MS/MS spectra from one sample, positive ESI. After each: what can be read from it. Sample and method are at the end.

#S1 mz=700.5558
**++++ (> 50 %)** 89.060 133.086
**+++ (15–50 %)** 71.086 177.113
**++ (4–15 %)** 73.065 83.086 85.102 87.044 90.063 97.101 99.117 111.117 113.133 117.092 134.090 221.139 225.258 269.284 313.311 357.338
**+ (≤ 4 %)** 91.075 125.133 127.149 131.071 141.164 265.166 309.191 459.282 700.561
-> Likely formula C36H74O11 ([M+NH4]+, ion C36H78NO11+). (p = 0.95). Retention 1973 s.
Fragment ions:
  m/z 71.086 C5H11+
  m/z 73.065 C4H9O+
  m/z 83.086 C6H11+
  m/z 85.102 C6H13+
  m/z 87.044 C4H7O2+
  m/z 89.060 C4H9O2+
  m/z 97.101 C7H13+
  m/z 99.117 C7H15+
  m/z 111.117 C8H15+
  m/z 113.133 C8H17+
  m/z 117.092 C6H13O2+
  m/z 133.086 C6H13O3+
  m/z 177.113 C8H17O4+
  m/z 221.139 C10H21O5+
  m/z 225.258 C16H33+
  m/z 269.284 C18H37O+
  m/z 313.311 C20H41O2+
  m/z 357.338 C22H45O3+
  m/z 700.561 precursor
Ranked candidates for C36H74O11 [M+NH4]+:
  CCCCCCCCCCCCCCCCOCCOCCOCCOCCOCCOCCOCCOCCOCCOCCO 50%
  something else 50%

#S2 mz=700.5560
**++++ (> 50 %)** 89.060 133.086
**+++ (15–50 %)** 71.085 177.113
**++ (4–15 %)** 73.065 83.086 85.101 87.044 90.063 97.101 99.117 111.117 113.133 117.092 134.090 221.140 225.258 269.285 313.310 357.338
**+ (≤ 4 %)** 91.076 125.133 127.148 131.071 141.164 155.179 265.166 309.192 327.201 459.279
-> Likely formula C36H74O11 ([M+NH4]+, ion C36H78NO11+). (p = 0.96). Retention 1975 s.
Fragment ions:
  m/z 71.085 C5H11+
  m/z 73.065 C4H9O+
  m/z 83.086 C6H11+
  m/z 85.101 C6H13+
  m/z 87.044 C4H7O2+
  m/z 89.060 C4H9O2+
  m/z 97.101 C7H13+
  m/z 99.117 C7H15+
  m/z 111.117 C8H15+
  m/z 113.133 C8H17+
  m/z 117.092 C6H13O2+
  m/z 133.086 C6H13O3+
  m/z 177.113 C8H17O4+
  m/z 221.140 C10H21O5+
  m/z 225.258 C16H33+
  m/z 269.285 C18H37O+
  m/z 313.310 C20H41O2+
  m/z 357.338 C22H45O3+
Ranked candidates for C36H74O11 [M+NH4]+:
  CCCCCCCCCCCCCCCCOCCOCCOCCOCCOCCOCCOCCOCCOCCOCCO 50%
  something else 50%

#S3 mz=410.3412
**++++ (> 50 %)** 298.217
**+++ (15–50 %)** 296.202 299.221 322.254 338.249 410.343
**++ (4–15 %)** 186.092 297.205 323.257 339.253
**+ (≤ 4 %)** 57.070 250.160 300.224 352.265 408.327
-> Ion formula probably C28H44NO+. (p = 0.68). Retention 2166 s.
Fragment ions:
  m/z 186.092 C12H12NO+
  m/z 296.202 C20H26NO+
  m/z 298.217 C20H28NO+
  m/z 322.254 C23H32N+ (loss of C5H12O)
  m/z 338.249 C23H32NO+ (loss of C5H12)
  m/z 410.343 precursor

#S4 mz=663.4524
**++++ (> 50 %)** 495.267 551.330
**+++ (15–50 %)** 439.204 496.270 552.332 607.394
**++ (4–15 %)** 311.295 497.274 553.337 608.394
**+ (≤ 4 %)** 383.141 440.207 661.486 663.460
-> Putatively Tris(2,4-di-tert-butylphenyl)phosphate (C42H63O4P, [M+H]+): O(c1ccc(C(C)(C)C)cc1C(C)(C)C)P(=O)(Oc1ccc(C(C)(C)C)cc1C(C)(C)C)Oc1ccc(C(C)(C)C)cc1C(C)(C)C. Retention 2200 s.
Fragment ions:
  m/z 383.141 C22H24O4P+
  m/z 439.204 C26H32O4P+
  m/z 495.267 C30H40O4P+
  m/z 551.330 C34H48O4P+
  m/z 607.394 C38H56O4P+ (loss of C4H8)
  m/z 663.460 precursor

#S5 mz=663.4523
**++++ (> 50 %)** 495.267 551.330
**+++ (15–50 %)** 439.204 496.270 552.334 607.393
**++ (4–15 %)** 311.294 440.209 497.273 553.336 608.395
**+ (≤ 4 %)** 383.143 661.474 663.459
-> [M+H]+, C42H63O4P, CC(C)(C)c1ccc(OP(=O)(Oc2ccc(C(C)(C)C)cc2C(C)(C)C)Oc2ccc(C(C)(C)C)cc2C(C)(C)C)c(C(C)(C)C)c1, Tris(2,4-di-tert-butylphenyl)phosphate [level 2]. Retention 2203 s.
Fragment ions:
  m/z 383.143 C22H24O4P+
  m/z 439.204 C26H32O4P+
  m/z 495.267 C30H40O4P+
  m/z 551.330 C34H48O4P+
  m/z 607.393 C38H56O4P+ (loss of C4H8)
  m/z 663.459 precursor

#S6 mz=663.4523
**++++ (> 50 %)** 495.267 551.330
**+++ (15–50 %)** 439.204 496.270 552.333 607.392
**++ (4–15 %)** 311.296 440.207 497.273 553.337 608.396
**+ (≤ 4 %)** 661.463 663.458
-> Tris(2,4-di-tert-butylphenyl)phosphate, C42H63O4P, [M+H]+, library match (level 2). SMILES CC(C)(C)c1ccc(OP(=O)(Oc2ccc(C(C)(C)C)cc2C(C)(C)C)Oc2ccc(C(C)(C)C)cc2C(C)(C)C)c(C(C)(C)C)c1. Retention 2205 s.
Fragment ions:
  m/z 439.204 C26H32O4P+
  m/z 495.267 C30H40O4P+
  m/z 551.330 C34H48O4P+
  m/z 607.392 C38H56O4P+ (loss of C4H8)
  m/z 663.458 precursor

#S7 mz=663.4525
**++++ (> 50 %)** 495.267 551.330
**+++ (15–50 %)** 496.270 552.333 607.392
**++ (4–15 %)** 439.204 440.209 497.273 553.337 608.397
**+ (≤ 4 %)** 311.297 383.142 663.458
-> [M+H]+, C42H63O4P, c1cc(C(C)(C)C)cc(C(C)(C)C)c1OP(=O)(Oc1ccc(C(C)(C)C)cc1C(C)(C)C)Oc1ccc(C(C)(C)C)cc1C(C)(C)C, Tris(2,4-di-tert-butylphenyl)phosphate [level 2]. Retention 2206 s.
Fragment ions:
  m/z 383.142 C22H24O4P+
  m/z 439.204 C26H32O4P+
  m/z 495.267 C30H40O4P+
  m/z 551.330 C34H48O4P+
  m/z 607.392 C38H56O4P+ (loss of C4H8)
  m/z 663.458 precursor

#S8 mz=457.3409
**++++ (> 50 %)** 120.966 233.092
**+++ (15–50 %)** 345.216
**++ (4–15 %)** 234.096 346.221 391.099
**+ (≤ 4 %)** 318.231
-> C24H51O4P, seen as [M+Na]+. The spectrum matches Tris(2-ethylhexyl)phosphate, C(C)CCC(CC)COP(=O)(OCC(CC)CCCC)OCC(CC)CCCC (MSI level 2). Retention 2220 s.
Fragment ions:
  m/z 233.092 C8H19NaO4P+
  m/z 345.216 C16H35NaO4P+

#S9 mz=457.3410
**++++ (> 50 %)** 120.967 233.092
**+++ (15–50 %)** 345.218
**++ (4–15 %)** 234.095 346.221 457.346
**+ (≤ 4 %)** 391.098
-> Level 2: Tris(2-ethylhexyl)phosphate | C24H51O4P | [M+Na]+ | CCCCC(CC)COP(=O)(OCC(CC)CCCC)OCC(CC)CCCC. Retention 2221 s.
Fragment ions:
  m/z 233.092 C8H19NaO4P+
  m/z 345.218 C16H35NaO4P+
  m/z 457.346 precursor

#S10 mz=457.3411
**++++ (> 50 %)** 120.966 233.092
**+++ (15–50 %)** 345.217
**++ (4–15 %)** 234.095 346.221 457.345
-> Level 2: Tris(2-ethylhexyl)phosphate | C24H51O4P | [M+Na]+ | CCCCC(CC)COP(=O)(OCC(CC)CCCC)OCC(CC)CCCC. Retention 2223 s.
Fragment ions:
  m/z 233.092 C8H19NaO4P+
  m/z 345.217 C16H35NaO4P+
  m/z 457.345 precursor

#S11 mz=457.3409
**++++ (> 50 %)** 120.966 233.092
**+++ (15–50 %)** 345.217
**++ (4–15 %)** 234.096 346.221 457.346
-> Putatively Tris(2-ethylhexyl)phosphate (C24H51O4P, [M+Na]+): CCCCC(CC)COP(=O)(OCC(CC)CCCC)OCC(CC)CCCC. Retention 2224 s.
Fragment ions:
  m/z 233.092 C8H19NaO4P+
  m/z 345.217 C16H35NaO4P+
  m/z 457.346 precursor

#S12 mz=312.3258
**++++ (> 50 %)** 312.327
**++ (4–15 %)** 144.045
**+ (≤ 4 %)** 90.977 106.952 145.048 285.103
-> No confident match or formula. Retention 2225 s.

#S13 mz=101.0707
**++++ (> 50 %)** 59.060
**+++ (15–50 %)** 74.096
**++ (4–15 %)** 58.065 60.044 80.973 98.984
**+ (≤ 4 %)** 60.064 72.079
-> Likely formula C4H8N2O ([M+H]+, ion C4H9N2O+). (p = 0.95). Retention 2227 s.
Fragment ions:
  m/z 58.065 C3H8N+ (loss of HNCO)
  m/z 59.060 C2H7N2+ (loss of C2H2O)
  m/z 60.044 C2H6NO+ (loss of C2H3N)

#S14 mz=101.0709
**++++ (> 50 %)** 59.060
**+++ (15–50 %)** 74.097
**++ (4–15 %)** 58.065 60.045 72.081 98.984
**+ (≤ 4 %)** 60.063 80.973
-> Likely formula C4H8N2O ([M+H]+, ion C4H9N2O+). (p = 0.95). Retention 2228 s.
Fragment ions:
  m/z 58.065 C3H8N+ (loss of HNCO)
  m/z 59.060 C2H7N2+ (loss of C2H2O)
  m/z 60.045 C2H6NO+ (loss of C2H3N)

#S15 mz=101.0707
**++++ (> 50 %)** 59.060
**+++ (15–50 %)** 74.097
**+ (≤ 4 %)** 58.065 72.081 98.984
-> Likely formula C4H8N2O ([M+H]+, ion C4H9N2O+). (p = 0.95). Retention 2230 s.
Fragment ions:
  m/z 59.060 C2H7N2+ (loss of C2H2O)

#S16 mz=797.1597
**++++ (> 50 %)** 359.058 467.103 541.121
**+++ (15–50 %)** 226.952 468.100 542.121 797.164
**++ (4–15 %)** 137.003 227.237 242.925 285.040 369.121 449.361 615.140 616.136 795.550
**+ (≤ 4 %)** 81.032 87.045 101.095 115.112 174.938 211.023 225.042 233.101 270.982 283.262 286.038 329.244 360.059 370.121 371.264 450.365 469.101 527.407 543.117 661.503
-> No annotation. Retention 2247 s.

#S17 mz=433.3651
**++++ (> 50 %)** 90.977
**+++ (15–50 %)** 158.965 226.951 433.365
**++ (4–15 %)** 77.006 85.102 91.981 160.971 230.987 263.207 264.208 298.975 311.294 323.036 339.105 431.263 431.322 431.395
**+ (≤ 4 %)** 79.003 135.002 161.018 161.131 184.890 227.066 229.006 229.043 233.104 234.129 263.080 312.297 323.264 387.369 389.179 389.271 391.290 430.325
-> Unknown. Retention 2296 s.

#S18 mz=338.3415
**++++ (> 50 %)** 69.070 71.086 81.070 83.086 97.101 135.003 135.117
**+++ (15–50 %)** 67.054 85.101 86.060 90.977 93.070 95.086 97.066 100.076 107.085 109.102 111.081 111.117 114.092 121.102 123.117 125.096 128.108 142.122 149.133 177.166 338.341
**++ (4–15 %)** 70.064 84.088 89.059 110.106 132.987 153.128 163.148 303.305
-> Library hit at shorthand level: FA 22:1 amide | C22H43NO | [M+H]+. Retention 2346 s.
Fragment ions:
  m/z 67.054 C5H7+
  m/z 69.070 C5H9+
  m/z 71.086 C5H11+
  m/z 81.070 C6H9+
  m/z 83.086 C6H11+
  m/z 85.101 C6H13+
  m/z 86.060 C4H8NO+
  m/z 93.070 C7H9+
  m/z 95.086 C7H11+
  m/z 97.101 C7H13+
  m/z 100.076 C5H10NO+
  m/z 107.085 C8H11+
  m/z 109.102 C8H13+
  m/z 111.081 C7H11O+
  m/z 111.117 C8H15+
  m/z 114.092 C6H12NO+
  m/z 121.102 C9H13+
  m/z 123.117 C9H15+
  m/z 125.096 C8H13O+
  m/z 128.108 C7H14NO+
  m/z 135.117 C10H15+
  m/z 142.122 C8H16NO+
  m/z 149.133 C11H17+
  m/z 153.128 C10H17O+
  m/z 163.148 C12H19+
  m/z 303.305 C22H39+ (loss of H2O + NH3)
  m/z 338.341 precursor

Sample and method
Source: Pseudomonas putida
Acquired on: maXis
Preparation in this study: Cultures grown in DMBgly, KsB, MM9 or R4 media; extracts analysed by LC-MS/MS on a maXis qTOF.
Strain: BW11M1
Medium: DMBgly
Dataset: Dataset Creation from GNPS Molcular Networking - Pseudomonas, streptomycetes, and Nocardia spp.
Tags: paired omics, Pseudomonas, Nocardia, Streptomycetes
